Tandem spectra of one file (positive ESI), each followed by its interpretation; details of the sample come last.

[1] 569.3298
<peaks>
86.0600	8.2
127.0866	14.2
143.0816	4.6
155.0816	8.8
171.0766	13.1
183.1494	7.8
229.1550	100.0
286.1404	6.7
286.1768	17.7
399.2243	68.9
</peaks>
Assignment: Ion C26H45N6O8+, likely [M+H]+ of C26H44N6O8; structure open. Estimated probability 0.96. RT = 4.0 min.
Annotated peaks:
  86.0600 = C4H8NO+
  127.0866 = C6H11N2O+
  143.0816 = C6H11N2O2+
  155.0816 = C7H11N2O2+
  171.0766 = C7H11N2O3+
  183.1494 = C10H19N2O+
  229.1550 = C11H21N2O3+
  286.1404 = C12H20N3O5+
  286.1768 = C13H24N3O4+
  399.2243 = C18H31N4O6+

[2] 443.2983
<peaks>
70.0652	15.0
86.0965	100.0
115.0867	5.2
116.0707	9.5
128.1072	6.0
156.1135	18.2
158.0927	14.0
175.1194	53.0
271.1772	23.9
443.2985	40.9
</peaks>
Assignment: Ion C20H39N6O5+, likely [M+H]+ of C20H38N6O5; structure open. Estimated probability 0.99. RT = 4.0 min.
Chance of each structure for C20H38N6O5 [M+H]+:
  0.30 Leupeptin acid, CC(=O)NC(CC(C)C)C(=O)NC(CC(C)C)C(=O)NC(CCCN=C(N)N)C(=O)O
  0.70 other
Annotated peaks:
  70.0652 = C4H8N+
  86.0965 = C5H12N+
  115.0867 = C5H11N2O+
  116.0707 = C5H10NO2+
  128.1072 = C7H14NO+
  156.1135 = C7H14N3O+
  158.0927 = C6H12N3O2+
  175.1194 = C6H15N4O2+
  271.1772 = C12H23N4O3+
  443.2985 = precursor

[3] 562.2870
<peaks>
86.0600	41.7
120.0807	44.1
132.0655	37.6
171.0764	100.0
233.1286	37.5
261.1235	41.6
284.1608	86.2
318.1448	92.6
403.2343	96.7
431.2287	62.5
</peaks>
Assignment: Ion C27H40N5O8+, likely [M+H]+ of C27H39N5O8; structure open. Estimated probability 0.98. RT = 4.0 min.
Annotated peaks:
  86.0600 = C4H8NO+
  120.0807 = C8H10N+
  132.0655 = C5H10NO3+
  171.0764 = C7H11N2O3+
  233.1286 = C13H17N2O2+
  261.1235 = C14H17N2O3+
  284.1608 = C13H22N3O4+
  318.1448 = C16H20N3O4+
  431.2287 = C22H31N4O5+

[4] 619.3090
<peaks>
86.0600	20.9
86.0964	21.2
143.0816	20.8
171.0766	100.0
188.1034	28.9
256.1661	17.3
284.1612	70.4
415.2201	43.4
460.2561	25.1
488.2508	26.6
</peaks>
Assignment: Ion C29H43N6O9+, likely [M+H]+ of C29H42N6O9; structure open. Estimated probability 1.00. RT = 4.1 min.
Chance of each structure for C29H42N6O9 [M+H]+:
  0.12 CC(C)CC(NC(=O)CNC(=O)C1CC(O)CN1C(=O)C(Cc1ccccc1)NC(=O)CN)C(=O)N1CC(O)CC1C(=O)O (in silico)
  0.03 CCC(C)C(NC(=O)CNC(=O)C1CC(O)CN1C(=O)C(Cc1ccccc1)NC(=O)CN)C(=O)N1CC(O)CC1C(=O)O (in silico)
  0.85 other
Annotated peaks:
  86.0600 = C4H8NO+
  86.0964 = C5H12N+
  143.0816 = C6H11N2O2+
  171.0766 = C7H11N2O3+
  188.1034 = C7H14N3O3+
  256.1661 = C12H22N3O3+
  284.1612 = C13H22N3O4+
  488.2508 = C24H34N5O6+

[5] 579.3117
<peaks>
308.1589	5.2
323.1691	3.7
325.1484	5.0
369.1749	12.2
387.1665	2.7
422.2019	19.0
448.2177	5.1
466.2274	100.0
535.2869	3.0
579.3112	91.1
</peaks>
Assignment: Ion C25H44N6NaO8+, likely [M+Na]+ of C25H44N6O8; structure open. Another ion of the same compound would help confirm this. Estimated probability 0.93. RT = 4.1 min.
Annotated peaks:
  308.1589 = C13H23N3NaO4+
  325.1484 = C12H22N4NaO5+
  369.1749 = C14H26N4NaO6+
  448.2177 = C19H31N5NaO6+
  466.2274 = C19H33N5NaO7+
  579.3112 = precursor

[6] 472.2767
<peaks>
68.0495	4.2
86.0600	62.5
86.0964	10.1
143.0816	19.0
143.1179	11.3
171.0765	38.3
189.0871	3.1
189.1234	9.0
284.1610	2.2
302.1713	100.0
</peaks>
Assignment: Ion C21H38N5O7+, likely [M+H]+ of C21H37N5O7; structure open. Class: Carboxylic acids and derivatives. Estimated probability 0.97. RT = 4.1 min.
Annotated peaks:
  68.0495 = C4H6N+
  86.0600 = C4H8NO+
  86.0964 = C5H12N+
  143.0816 = C6H11N2O2+
  143.1179 = C7H15N2O+
  171.0765 = C7H11N2O3+
  189.1234 = C8H17N2O3+
  302.1713 = C13H24N3O5+

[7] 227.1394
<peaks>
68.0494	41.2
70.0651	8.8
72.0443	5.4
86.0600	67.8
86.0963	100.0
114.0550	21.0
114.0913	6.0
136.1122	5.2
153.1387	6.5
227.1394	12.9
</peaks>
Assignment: Level 3: C11H18N2O3 | [M+H]+ | cyclo(L-Leu-L-4-Hyp) or isomer | CC(C)CC1NC(=O)C2CC(O)CN2C1=O. RT = 4.1 min.
Annotated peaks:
  68.0494 = C4H6N+
  70.0651 = C4H8N+
  72.0443 = C3H6NO+
  86.0600 = C4H8NO+
  86.0963 = C5H12N+
  114.0550 = C5H8NO2+
  114.0913 = C6H12NO+
  136.1122 = C9H14N+
  153.1387 = C9H17N2+
  227.1394 = precursor

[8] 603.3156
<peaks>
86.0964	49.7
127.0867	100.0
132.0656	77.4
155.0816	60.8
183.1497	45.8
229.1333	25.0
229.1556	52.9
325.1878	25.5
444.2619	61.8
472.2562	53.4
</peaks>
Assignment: Ion C29H43N6O8+, likely [M+H]+ of C29H42N6O8; structure open. Estimated probability 0.97. RT = 4.1 min.
Annotated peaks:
  86.0964 = C5H12N+
  127.0867 = C6H11N2O+
  132.0656 = C5H10NO3+
  155.0816 = C7H11N2O2+
  183.1497 = C10H19N2O+
  229.1333 = C14H17N2O+
  229.1556 = C11H21N2O3+
  325.1878 = C15H25N4O4+
  472.2562 = C24H34N5O5+

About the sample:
Species: Burkholderia
Instrument: Orbitrap ID-X
Study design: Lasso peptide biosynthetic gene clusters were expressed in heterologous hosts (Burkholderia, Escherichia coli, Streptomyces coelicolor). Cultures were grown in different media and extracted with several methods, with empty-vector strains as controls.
Method: Orbitrap ID-X LC-MS/MS
Extract: methanol pellet extraction
Medium: 2S4G
Title: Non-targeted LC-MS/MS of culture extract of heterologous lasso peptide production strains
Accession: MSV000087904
